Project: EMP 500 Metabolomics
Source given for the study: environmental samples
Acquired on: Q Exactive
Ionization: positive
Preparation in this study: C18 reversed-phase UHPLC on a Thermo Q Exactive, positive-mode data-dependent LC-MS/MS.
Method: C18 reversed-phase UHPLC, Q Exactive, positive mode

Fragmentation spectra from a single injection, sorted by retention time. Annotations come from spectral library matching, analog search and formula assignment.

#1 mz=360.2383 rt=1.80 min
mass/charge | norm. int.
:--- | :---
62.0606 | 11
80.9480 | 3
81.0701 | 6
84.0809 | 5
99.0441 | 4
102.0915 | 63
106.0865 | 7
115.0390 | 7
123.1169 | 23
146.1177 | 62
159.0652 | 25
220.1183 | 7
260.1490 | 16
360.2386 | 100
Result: Ion C18H34NO6+, likely [M+H]+ of C18H33NO6; structure open. Confidence 0.98.
Peak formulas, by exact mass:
- 360.2386 C18H34NO6+ precursor
- 260.1490 C12H22NO5+ loss of C6H12O
- 220.1183 C9H18NO5+ loss of C9H16O
- 159.0652 C7H11O4+
- 146.1177 C7H16NO2+
- 123.1169 C9H15+
- 115.0390 C5H7O3+
- 106.0865 C4H12NO2+
- 102.0915 C5H12NO+
- 99.0441 C5H7O2+
- 84.0809 C5H10N+
- 81.0701 C6H9+
- 62.0606 C2H8NO+
Ranked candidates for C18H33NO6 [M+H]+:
- COC(=O)CCC(=O)OC1CC(C)(C)N(OCC(C)(C)O)C(C)(C)C1, p=0.04
- CC(C)(O)CON1C(C)(C)CC(OC(=O)CCCC(=O)O)CC1(C)C, p=0.03
- CC1(C)CC(O)CC(C)(C)N1CCOCCOC(=O)CCCC(=O)O (in silico), p=0.03
- none of these, p=0.90

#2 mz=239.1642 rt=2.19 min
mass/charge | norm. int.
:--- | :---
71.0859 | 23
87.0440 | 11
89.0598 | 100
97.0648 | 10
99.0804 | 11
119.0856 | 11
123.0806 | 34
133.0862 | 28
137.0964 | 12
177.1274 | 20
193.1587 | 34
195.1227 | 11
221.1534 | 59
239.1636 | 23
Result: Ion formula C14H23O3+; adduct and structure open. Confidence 1.00.
Peak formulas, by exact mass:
- 239.1636 C14H23O3+ precursor
- 221.1534 C14H21O2+ loss of H2O
- 193.1587 C13H21O+ loss of CH2O2
- 177.1274 C12H17O+ loss of C2H6O2
- 137.0964 C9H13O+ loss of C5H10O2
- 123.0806 C8H11O+ loss of C6H12O2
- 119.0856 C9H11+ loss of C5H12O3
- 99.0804 C6H11O+ loss of C8H12O2
- 97.0648 C6H9O+ loss of C8H14O2
- 87.0440 C4H7O2+ loss of C10H16O
- 71.0859 C5H11+ loss of C9H12O3

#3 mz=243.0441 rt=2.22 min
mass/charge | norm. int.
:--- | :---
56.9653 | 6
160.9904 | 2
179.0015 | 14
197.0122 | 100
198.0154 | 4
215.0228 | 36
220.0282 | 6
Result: No annotation.

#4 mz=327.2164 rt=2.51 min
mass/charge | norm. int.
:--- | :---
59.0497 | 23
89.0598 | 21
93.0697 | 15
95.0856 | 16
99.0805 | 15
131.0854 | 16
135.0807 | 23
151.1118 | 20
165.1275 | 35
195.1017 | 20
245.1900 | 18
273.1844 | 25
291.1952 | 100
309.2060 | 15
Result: Ion C18H31O5+, likely [M+H]+ of C18H30O5; structure open. Confidence 0.91.
Peak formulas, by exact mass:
- 309.2060 C18H29O4+ loss of H2O
- 291.1952 C18H27O3+ loss of 2 H2O
- 273.1844 C18H25O2+ loss of 3 H2O
- 245.1900 C17H25O+ loss of CH6O4
- 195.1017 C11H15O3+ loss of C7H16O2
- 165.1275 C11H17O+ loss of C7H14O4
- 151.1118 C10H15O+ loss of C8H16O4
- 135.0807 C9H11O+ loss of C9H20O4
- 131.0854 C10H11+ loss of C8H20O5
- 99.0805 C6H11O+
- 95.0856 C7H11+
- 93.0697 C7H9+
- 59.0497 C3H7O+

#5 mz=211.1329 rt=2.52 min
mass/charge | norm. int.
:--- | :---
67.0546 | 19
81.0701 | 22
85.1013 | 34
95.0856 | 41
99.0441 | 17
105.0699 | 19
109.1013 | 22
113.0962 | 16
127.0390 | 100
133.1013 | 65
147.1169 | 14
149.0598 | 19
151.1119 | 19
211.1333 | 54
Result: Ion formula C12H19O3+; adduct and structure open. Confidence 1.00.
Peak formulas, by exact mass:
- 211.1333 C12H19O3+ precursor
- 151.1119 C10H15O+ loss of C2H4O2
- 149.0598 C9H9O2+ loss of C3H10O
- 147.1169 C11H15+ loss of CH2O2 + H2O
- 133.1013 C10H13+ loss of C2H6O3
- 127.0390 C6H7O3+ loss of C6H12
- 113.0962 C7H13O+ loss of C5H6O2
- 109.1013 C8H13+ loss of C4H6O3
- 105.0699 C8H9+ loss of C4H10O3
- 99.0441 C5H7O2+ loss of C7H12O
- 95.0856 C7H11+ loss of C5H8O3
- 85.1013 C6H13+ loss of C6H6O3
- 81.0701 C6H9+ loss of C6H10O3
- 67.0546 C5H7+ loss of C7H12O3

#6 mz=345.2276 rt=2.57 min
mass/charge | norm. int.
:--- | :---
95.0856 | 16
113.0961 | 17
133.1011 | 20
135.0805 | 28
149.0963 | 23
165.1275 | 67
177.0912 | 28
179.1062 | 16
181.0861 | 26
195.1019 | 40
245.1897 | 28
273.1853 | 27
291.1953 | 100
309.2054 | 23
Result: Ion C18H33O6+, likely [M+H]+ of C18H32O6; structure open. Likely class: Fatty Acyls. Confidence 0.96.
Peak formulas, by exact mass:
- 309.2054 C18H29O4+ loss of 2 H2O
- 291.1953 C18H27O3+ loss of 3 H2O
- 273.1853 C18H25O2+ loss of H8O4
- 245.1897 C17H25O+ loss of CH8O5
- 181.0861 C10H13O3+ loss of C8H20O3
- 179.1062 C11H15O2+ loss of C7H18O4
- 177.0912 C11H13O2+ loss of C7H20O4
- 165.1275 C11H17O+ loss of C7H16O5
- 149.0963 C10H13O+ loss of C8H20O5
- 135.0805 C9H11O+
- 133.1011 C10H13+
- 113.0961 C7H13O+
- 95.0856 C7H11+

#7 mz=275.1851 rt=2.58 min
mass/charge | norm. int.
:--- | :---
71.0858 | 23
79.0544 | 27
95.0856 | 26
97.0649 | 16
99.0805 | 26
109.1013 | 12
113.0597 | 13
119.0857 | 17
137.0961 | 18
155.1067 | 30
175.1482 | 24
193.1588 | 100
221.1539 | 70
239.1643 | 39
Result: Ion C14H27O5+, likely [M+H]+ of C14H26O5; structure open. Confidence 0.98.
Peak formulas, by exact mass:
- 239.1643 C14H23O3+ loss of 2 H2O
- 221.1539 C14H21O2+ loss of 3 H2O
- 193.1588 C13H21O+ loss of CH6O4
- 175.1482 C13H19+ loss of CH8O5
- 155.1067 C9H15O2+ loss of C5H12O3
- 137.0961 C9H13O+ loss of C5H14O4
- 119.0857 C9H11+ loss of C5H16O5
- 113.0597 C6H9O2+ loss of C8H18O3
- 109.1013 C8H13+ loss of C6H14O5
- 99.0805 C6H11O+ loss of C8H16O4
- 97.0649 C6H9O+ loss of C8H18O4
- 95.0856 C7H11+ loss of C7H16O5
- 79.0544 C6H7+ loss of C8H20O5
- 71.0858 C5H11+

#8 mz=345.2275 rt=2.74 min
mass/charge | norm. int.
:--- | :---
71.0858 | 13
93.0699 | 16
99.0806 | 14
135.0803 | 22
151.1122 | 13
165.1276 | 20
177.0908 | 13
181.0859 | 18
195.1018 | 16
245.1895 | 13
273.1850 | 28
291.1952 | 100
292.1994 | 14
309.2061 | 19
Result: Ion C18H33O6+, likely [M+H]+ of C18H32O6; structure open. Likely class: Fatty Acyls. Confidence 0.97.
Peak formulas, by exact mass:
- 309.2061 C18H29O4+ loss of 2 H2O
- 291.1952 C18H27O3+ loss of 3 H2O
- 273.1850 C18H25O2+ loss of H8O4
- 245.1895 C17H25O+ loss of CH8O5
- 181.0859 C10H13O3+ loss of C8H20O3
- 177.0908 C11H13O2+ loss of C7H20O4
- 165.1276 C11H17O+ loss of C7H16O5
- 151.1122 C10H15O+ loss of C8H18O5
- 135.0803 C9H11O+
- 99.0806 C6H11O+
- 93.0699 C7H9+
- 71.0858 C5H11+

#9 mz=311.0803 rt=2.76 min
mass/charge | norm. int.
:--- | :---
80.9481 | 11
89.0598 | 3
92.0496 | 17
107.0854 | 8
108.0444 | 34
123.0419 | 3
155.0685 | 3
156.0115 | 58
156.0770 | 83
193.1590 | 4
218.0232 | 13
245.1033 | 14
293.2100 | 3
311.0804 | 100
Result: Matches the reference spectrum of Sulfadimethoxine. Formula C12H14N4O4S, ion [M+H]+, structure COc1cc(NS(=O)(=O)c2ccc(N)cc2)nc(OC)n1. Regioisomers cannot be ruled out by MS2. Compound class: Benzenoids > Benzene and substituted derivatives.
Peak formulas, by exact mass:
- 311.0804 C12H15N4O4S+ precursor
- 245.1033 C12H13N4O2+ loss of H2O2S
- 218.0232 C6H8N3O4S+ loss of C6H7N
- 156.0770 C6H10N3O2+ loss of C6H5NO2S
- 156.0115 C6H6NO2S+ loss of C6H9N3O2
- 108.0444 C6H6NO+
- 92.0496 C6H6N+

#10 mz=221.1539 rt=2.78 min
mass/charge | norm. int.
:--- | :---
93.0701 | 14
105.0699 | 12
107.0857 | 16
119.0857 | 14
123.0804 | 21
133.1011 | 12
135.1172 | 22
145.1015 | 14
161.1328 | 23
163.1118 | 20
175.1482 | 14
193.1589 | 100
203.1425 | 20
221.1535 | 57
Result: Ion formula C14H21O2+; adduct and structure open. Confidence 1.00.
Peak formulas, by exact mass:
- 221.1535 C14H21O2+ precursor
- 203.1425 C14H19O+ loss of H2O
- 193.1589 C13H21O+ loss of CO
- 175.1482 C13H19+ loss of CH2O2
- 163.1118 C11H15O+ loss of C3H6O
- 161.1328 C12H17+ loss of C2H4O2
- 145.1015 C11H13+ loss of C3H8O2
- 135.1172 C10H15+ loss of C4H6O2
- 133.1011 C10H13+ loss of C4H8O2
- 123.0804 C8H11O+ loss of C6H10O
- 119.0857 C9H11+ loss of C5H10O2
- 107.0857 C8H11+ loss of C6H10O2
- 105.0699 C8H9+ loss of C6H12O2
- 93.0701 C7H9+ loss of C7H12O2

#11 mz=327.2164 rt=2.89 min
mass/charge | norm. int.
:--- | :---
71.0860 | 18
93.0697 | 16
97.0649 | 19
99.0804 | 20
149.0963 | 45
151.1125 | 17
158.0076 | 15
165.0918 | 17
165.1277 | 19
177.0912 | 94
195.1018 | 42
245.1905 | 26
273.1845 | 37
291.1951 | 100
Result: Ion formula C18H31O5+; adduct and structure open. Confidence 1.00.
Peak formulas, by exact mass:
- 291.1951 C18H27O3+ loss of 2 H2O
- 273.1845 C18H25O2+ loss of 3 H2O
- 245.1905 C17H25O+ loss of CH6O4
- 195.1018 C11H15O3+ loss of C7H16O2
- 177.0912 C11H13O2+ loss of C7H18O3
- 165.1277 C11H17O+ loss of C7H14O4
- 165.0918 C10H13O2+ loss of C8H18O3
- 151.1125 C10H15O+ loss of C8H16O4
- 149.0963 C10H13O+ loss of C8H18O4
- 99.0804 C6H11O+
- 97.0649 C6H9O+
- 93.0697 C7H9+
- 71.0860 C5H11+

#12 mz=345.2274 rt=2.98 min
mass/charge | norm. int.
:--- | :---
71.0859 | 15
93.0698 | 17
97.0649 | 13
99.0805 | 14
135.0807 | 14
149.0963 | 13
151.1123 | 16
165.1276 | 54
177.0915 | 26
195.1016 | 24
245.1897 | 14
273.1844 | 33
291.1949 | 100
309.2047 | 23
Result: Ion C18H33O6+, likely [M+H]+ of C18H32O6; structure open. Likely class: Fatty Acyls. Confidence 0.96.
Peak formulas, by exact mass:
- 309.2047 C18H29O4+ loss of 2 H2O
- 291.1949 C18H27O3+ loss of 3 H2O
- 273.1844 C18H25O2+ loss of H8O4
- 245.1897 C17H25O+ loss of CH8O5
- 177.0915 C11H13O2+ loss of C7H20O4
- 165.1276 C11H17O+ loss of C7H16O5
- 151.1123 C10H15O+ loss of C8H18O5
- 149.0963 C10H13O+ loss of C8H20O5
- 135.0807 C9H11O+
- 99.0805 C6H11O+
- 97.0649 C6H9O+
- 93.0698 C7H9+
- 71.0859 C5H11+

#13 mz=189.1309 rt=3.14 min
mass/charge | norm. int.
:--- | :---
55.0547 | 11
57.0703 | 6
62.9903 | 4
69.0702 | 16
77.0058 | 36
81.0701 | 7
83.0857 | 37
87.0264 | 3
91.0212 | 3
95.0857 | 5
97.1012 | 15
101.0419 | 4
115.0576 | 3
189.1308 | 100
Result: Ion C10H21OS+, likely [M+H]+ of C10H20OS; structure open. Confidence 0.90.
Peak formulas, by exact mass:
- 189.1308 C10H21OS+ precursor
- 115.0576 C6H11S+ loss of C4H10O
- 101.0419 C5H9S+ loss of C5H12O
- 97.1012 C7H13+ loss of C3H8OS
- 95.0857 C7H11+ loss of C3H10OS
- 91.0212 C3H7OS+ loss of C7H14
- 87.0264 C4H7S+ loss of C6H14O
- 83.0857 C6H11+ loss of C4H10OS
- 81.0701 C6H9+ loss of C4H12OS
- 77.0058 C2H5OS+ loss of C8H16
- 69.0702 C5H9+ loss of C5H12OS
- 62.9903 CH3OS+ loss of C9H18
- 57.0703 C4H9+ loss of C6H12OS
- 55.0547 C4H7+ loss of C6H14OS

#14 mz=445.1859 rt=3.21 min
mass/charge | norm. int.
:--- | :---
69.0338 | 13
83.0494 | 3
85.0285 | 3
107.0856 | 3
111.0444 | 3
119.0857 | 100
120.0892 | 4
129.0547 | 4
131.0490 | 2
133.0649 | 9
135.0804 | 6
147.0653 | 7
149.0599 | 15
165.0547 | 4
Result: Ion formula C24H29O8+; adduct and structure open. Confidence 0.99.
Peak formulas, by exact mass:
- 149.0599 C9H9O2+
- 147.0653 C6H11O4+
- 135.0804 C9H11O+
- 133.0649 C9H9O+
- 119.0857 C9H11+
- 69.0338 C4H5O+

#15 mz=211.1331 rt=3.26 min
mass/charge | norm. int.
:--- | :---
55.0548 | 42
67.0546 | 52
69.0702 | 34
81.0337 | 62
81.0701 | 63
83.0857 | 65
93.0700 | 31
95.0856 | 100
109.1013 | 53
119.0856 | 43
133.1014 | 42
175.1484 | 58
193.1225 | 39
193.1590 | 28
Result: Ion formula C12H19O3+; adduct and structure open. Confidence 1.00.
Peak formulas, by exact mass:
- 193.1225 C12H17O2+ loss of H2O
- 133.1014 C10H13+ loss of C2H6O3
- 119.0856 C9H11+ loss of C3H8O3
- 109.1013 C8H13+ loss of C4H6O3
- 95.0856 C7H11+ loss of C5H8O3
- 93.0700 C7H9+ loss of C5H10O3
- 83.0857 C6H11+ loss of C6H8O3
- 81.0701 C6H9+ loss of C6H10O3
- 81.0337 C5H5O+ loss of C7H14O2
- 69.0702 C5H9+ loss of C7H10O3
- 67.0546 C5H7+ loss of C7H12O3
- 55.0548 C4H7+ loss of C8H12O3

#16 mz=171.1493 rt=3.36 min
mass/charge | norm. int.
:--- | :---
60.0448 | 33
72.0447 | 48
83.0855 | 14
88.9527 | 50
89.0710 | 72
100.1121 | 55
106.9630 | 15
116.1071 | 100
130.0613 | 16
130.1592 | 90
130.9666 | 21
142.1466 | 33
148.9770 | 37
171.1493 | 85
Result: Ion C9H19N2O+, likely [M+H]+ of C9H18N2O; structure open. Confidence 0.91.
Peak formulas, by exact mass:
- 171.1493 C9H19N2O+ precursor
- 116.1071 C6H14NO+ loss of C3H5N
- 100.1121 C6H14N+ loss of C3H5NO
- 89.0710 C3H9N2O+ loss of C6H10
- 83.0855 C6H11+ loss of C3H8N2O
- 72.0447 C3H6NO+ loss of C6H13N
- 60.0448 C2H6NO+ loss of C7H13N

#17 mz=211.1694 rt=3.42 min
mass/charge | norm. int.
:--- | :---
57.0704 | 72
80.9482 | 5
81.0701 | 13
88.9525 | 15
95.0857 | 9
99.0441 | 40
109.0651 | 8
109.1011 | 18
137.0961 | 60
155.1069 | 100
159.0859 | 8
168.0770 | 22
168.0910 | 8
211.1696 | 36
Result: Ion formula C13H23O2+; adduct and structure open. Confidence 1.00.
Peak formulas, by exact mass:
- 211.1696 C13H23O2+ precursor
- 155.1069 C9H15O2+ loss of C4H8
- 137.0961 C9H13O+ loss of C4H10O
- 109.1011 C8H13+ loss of C5H10O2
- 109.0651 C7H9O+ loss of C6H14O
- 99.0441 C5H7O2+ loss of C8H16
- 95.0857 C7H11+ loss of C6H12O2
- 81.0701 C6H9+ loss of C7H14O2
- 57.0704 C4H9+ loss of C9H14O2

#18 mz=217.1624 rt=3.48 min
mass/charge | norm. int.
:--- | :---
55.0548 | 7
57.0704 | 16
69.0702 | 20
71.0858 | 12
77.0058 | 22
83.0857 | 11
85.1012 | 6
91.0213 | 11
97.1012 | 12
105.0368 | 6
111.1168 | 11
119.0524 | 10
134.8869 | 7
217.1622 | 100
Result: Ion C12H25OS+, likely [M+H]+ of C12H24OS; structure open. Confidence 0.92.
Peak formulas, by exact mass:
- 217.1622 C12H25OS+ precursor
- 119.0524 C5H11OS+ loss of C7H14
- 111.1168 C8H15+ loss of C4H10OS
- 105.0368 C4H9OS+ loss of C8H16
- 97.1012 C7H13+ loss of C5H12OS
- 91.0213 C3H7OS+ loss of C9H18
- 85.1012 C6H13+ loss of C6H12OS
- 83.0857 C6H11+ loss of C6H14OS
- 77.0058 C2H5OS+ loss of C10H20
- 71.0858 C5H11+ loss of C7H14OS
- 69.0702 C5H9+ loss of C7H16OS
- 57.0704 C4H9+ loss of C8H16OS
- 55.0548 C4H7+ loss of C8H18OS
Ranked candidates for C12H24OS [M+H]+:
- CCCCCCCCCCCC=S=O (in silico), p=0.10
- none of these, p=0.90

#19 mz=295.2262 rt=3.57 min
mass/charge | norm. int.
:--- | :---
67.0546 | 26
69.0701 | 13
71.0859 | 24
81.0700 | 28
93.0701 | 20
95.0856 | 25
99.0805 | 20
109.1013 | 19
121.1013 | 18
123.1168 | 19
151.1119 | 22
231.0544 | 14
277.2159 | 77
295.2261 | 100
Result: Ion formula C18H31O3+; adduct and structure open. Confidence 1.00.
Peak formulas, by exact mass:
- 295.2261 C18H31O3+ precursor
- 277.2159 C18H29O2+ loss of H2O
- 151.1119 C10H15O+ loss of C8H16O2
- 123.1168 C9H15+ loss of C9H16O3
- 121.1013 C9H13+ loss of C9H18O3
- 109.1013 C8H13+ loss of C10H18O3
- 99.0805 C6H11O+ loss of C12H20O2
- 95.0856 C7H11+
- 93.0701 C7H9+
- 81.0700 C6H9+
- 71.0859 C5H11+
- 69.0701 C5H9+
- 67.0546 C5H7+

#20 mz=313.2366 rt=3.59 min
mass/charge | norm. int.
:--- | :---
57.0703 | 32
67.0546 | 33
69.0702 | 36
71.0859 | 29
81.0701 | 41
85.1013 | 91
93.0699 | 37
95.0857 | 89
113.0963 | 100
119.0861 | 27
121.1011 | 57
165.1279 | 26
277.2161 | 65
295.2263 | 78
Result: Ion formula C18H33O4+; adduct and structure open. Confidence 0.99.
Peak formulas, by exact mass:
- 295.2263 C18H31O3+ loss of H2O
- 277.2161 C18H29O2+ loss of 2 H2O
- 165.1279 C11H17O+ loss of C7H16O3
- 121.1011 C9H13+ loss of C9H20O4
- 119.0861 C9H11+ loss of C9H22O4
- 113.0963 C7H13O+
- 95.0857 C7H11+
- 93.0699 C7H9+
- 85.1013 C6H13+
- 81.0701 C6H9+
- 71.0859 C5H11+
- 69.0702 C5H9+
- 67.0546 C5H7+
- 57.0703 C4H9+
Ranked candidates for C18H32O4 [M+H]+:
- 10,12-dioxooctadecanoic acid, CCCCCCC(=O)CC(=O)CCCCCCCCC(=O)O, p=0.11
- none of these, p=0.89

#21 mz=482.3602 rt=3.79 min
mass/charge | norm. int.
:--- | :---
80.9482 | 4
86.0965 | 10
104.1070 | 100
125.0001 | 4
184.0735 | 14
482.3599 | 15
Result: LPC O-16:0, C24H52NO6P, [M+H]+ (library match). Branching and the place of the chain on the backbone are not determined.
Peak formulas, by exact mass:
- 482.3599 C24H53NO6P+ precursor
- 184.0735 C5H15NO4P+
- 125.0001 C2H6O4P+
- 104.1070 C5H14NO+
- 86.0965 C5H12N+

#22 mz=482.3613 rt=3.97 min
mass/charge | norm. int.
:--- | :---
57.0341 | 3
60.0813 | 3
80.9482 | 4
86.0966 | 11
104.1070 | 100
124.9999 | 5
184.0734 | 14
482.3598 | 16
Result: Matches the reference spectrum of LPC O-16:0: C24H52NO6P, ion [M+H]+. Branching and the place of the chain on the backbone are not determined. (ether lysophosphatidylcholine).
Peak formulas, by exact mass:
- 482.3598 C24H53NO6P+ precursor
- 184.0734 C5H15NO4P+
- 124.9999 C2H6O4P+
- 104.1070 C5H14NO+
- 86.0966 C5H12N+
- 60.0813 C3H10N+

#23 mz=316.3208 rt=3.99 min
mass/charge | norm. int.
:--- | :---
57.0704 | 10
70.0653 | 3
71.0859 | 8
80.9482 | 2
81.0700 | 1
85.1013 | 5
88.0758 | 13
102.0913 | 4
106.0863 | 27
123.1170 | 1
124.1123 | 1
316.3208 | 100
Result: Ion formula C19H42NO2+; adduct and structure open. Confidence 1.00.
Peak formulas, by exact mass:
- 316.3208 C19H42NO2+ precursor
- 85.1013 C6H13+
- 71.0859 C5H11+
- 57.0704 C4H9+

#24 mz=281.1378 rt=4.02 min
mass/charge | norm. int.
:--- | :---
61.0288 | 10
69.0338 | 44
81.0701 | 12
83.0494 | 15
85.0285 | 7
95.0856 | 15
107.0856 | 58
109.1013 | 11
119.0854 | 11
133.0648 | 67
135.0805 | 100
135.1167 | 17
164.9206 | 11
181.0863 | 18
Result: Ion formula C15H21O5+; adduct and structure open. Confidence 0.98.
Peak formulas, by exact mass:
- 181.0863 C10H13O3+ loss of C5H8O2
- 135.1167 C10H15+ loss of C5H6O5
- 135.0805 C9H11O+ loss of C6H10O4
- 133.0648 C9H9O+ loss of C6H12O4
- 119.0854 C9H11+ loss of C6H10O5
- 109.1013 C8H13+ loss of C7H8O5
- 107.0856 C8H11+ loss of C7H10O5
- 95.0856 C7H11+ loss of C8H10O5
- 85.0285 C4H5O2+ loss of C11H16O3
- 83.0494 C5H7O+ loss of C10H14O4
- 81.0701 C6H9+
- 69.0338 C4H5O+
- 61.0288 C2H5O2+

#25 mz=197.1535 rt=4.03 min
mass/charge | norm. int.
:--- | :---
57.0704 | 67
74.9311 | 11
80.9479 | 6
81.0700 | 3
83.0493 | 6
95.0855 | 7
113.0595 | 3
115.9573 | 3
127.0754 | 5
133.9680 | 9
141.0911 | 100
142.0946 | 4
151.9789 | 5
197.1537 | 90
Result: Ion formula C12H21O2+; adduct and structure open. Confidence 1.00.
Peak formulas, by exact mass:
- 197.1537 C12H21O2+ precursor
- 141.0911 C8H13O2+ loss of C4H8
- 127.0754 C7H11O2+ loss of C5H10
- 95.0855 C7H11+ loss of C5H10O2
- 83.0493 C5H7O+ loss of C7H14O
- 57.0704 C4H9+ loss of C8H12O2

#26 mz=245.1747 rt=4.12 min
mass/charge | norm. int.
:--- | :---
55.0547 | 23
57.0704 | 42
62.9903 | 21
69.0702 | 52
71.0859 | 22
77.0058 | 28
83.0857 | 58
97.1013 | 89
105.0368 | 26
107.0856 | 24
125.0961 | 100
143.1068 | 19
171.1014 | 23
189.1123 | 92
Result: Ion C13H25O4+, likely [M+H]+ of C13H24O4; structure open. Likely class: Fatty Acyls. Confidence 0.96.
Peak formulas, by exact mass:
- 189.1123 C9H17O4+ loss of C4H8
- 171.1014 C9H15O3+ loss of C4H10O
- 143.1068 C8H15O2+ loss of C5H10O2
- 125.0961 C8H13O+ loss of C5H12O3
- 107.0856 C8H11+ loss of C5H14O4
- 97.1013 C7H13+ loss of C6H12O4
- 83.0857 C6H11+ loss of C7H14O4
- 71.0859 C5H11+ loss of C8H14O4
- 69.0702 C5H9+ loss of C8H16O4
- 57.0704 C4H9+ loss of C9H16O4
- 55.0547 C4H7+ loss of C9H18O4
Ranked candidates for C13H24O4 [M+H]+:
- 9-butoxy-9-oxononanoic acid, CCCCOC(=O)CCCCCCCC(=O)O (in silico), p=0.16
- none of these, p=0.84

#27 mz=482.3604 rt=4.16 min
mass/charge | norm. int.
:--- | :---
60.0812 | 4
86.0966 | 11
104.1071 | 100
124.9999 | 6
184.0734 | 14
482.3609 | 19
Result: C24H52NO6P, seen as [M+H]+: LPC O-16:0. Class: ether lysophosphatidylcholine.
Peak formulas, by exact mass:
- 482.3609 C24H53NO6P+ precursor
- 184.0734 C5H15NO4P+
- 124.9999 C2H6O4P+
- 104.1071 C5H14NO+
- 86.0966 C5H12N+
- 60.0812 C3H10N+

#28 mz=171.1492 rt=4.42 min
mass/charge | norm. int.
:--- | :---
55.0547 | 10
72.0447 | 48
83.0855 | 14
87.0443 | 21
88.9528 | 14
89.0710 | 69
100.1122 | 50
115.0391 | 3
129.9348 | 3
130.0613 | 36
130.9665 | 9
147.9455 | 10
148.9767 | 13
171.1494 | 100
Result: Ion C9H19N2O+, likely [M+H]+ of C9H18N2O; structure open. Confidence 0.90.
Peak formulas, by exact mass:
- 171.1494 C9H19N2O+ precursor
- 100.1122 C6H14N+ loss of C3H5NO
- 89.0710 C3H9N2O+ loss of C6H10
- 83.0855 C6H11+ loss of C3H8N2O
- 72.0447 C3H6NO+ loss of C6H13N
- 55.0547 C4H7+ loss of C5H12N2O

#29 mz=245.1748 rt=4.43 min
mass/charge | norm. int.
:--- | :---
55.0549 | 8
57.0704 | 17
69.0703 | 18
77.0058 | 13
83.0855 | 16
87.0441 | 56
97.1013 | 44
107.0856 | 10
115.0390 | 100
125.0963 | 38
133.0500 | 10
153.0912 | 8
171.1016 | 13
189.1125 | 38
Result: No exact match. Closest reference: Dibutyl nonanedioate, CCCCOC(=O)CCCCCCCC(=O)OCCCC ([M+H]+ 301.2373), shifted by -56.0626 (-C4H8). So [M+H]+ of C13H24O4. Treat the relationship as a lead only.
Peak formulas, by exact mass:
- 171.1016 C9H15O3+ loss of C4H10O
- 125.0963 C8H13O+ loss of C5H12O3
- 115.0390 C5H7O3+ loss of C8H18O
- 107.0856 C8H11+ loss of C5H14O4
- 97.1013 C7H13+ loss of C6H12O4
- 87.0441 C4H7O2+ loss of C9H18O2
- 83.0855 C6H11+ loss of C7H14O4
- 69.0703 C5H9+ loss of C8H16O4
- 57.0704 C4H9+ loss of C9H16O4
- 55.0549 C4H7+ loss of C9H18O4

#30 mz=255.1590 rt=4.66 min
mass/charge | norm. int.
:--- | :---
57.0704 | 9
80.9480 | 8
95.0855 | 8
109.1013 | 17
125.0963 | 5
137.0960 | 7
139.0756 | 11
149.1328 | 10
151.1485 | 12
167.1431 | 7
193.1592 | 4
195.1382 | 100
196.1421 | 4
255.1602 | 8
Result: Ion formula C14H23O4+; adduct and structure open. Confidence 0.99.
Peak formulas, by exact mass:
- 255.1602 C14H23O4+ precursor
- 195.1382 C12H19O2+ loss of C2H4O2
- 193.1592 C13H21O+ loss of CH2O3
- 167.1431 C11H19O+ loss of C3H4O3
- 151.1485 C11H19+ loss of C3H4O4
- 149.1328 C11H17+ loss of C3H6O4
- 139.0756 C8H11O2+ loss of C6H12O2
- 137.0960 C9H13O+ loss of C5H10O3
- 125.0963 C8H13O+ loss of C6H10O3
- 109.1013 C8H13+ loss of C6H10O4
- 95.0855 C7H11+ loss of C7H12O4
- 57.0704 C4H9+ loss of C10H14O4
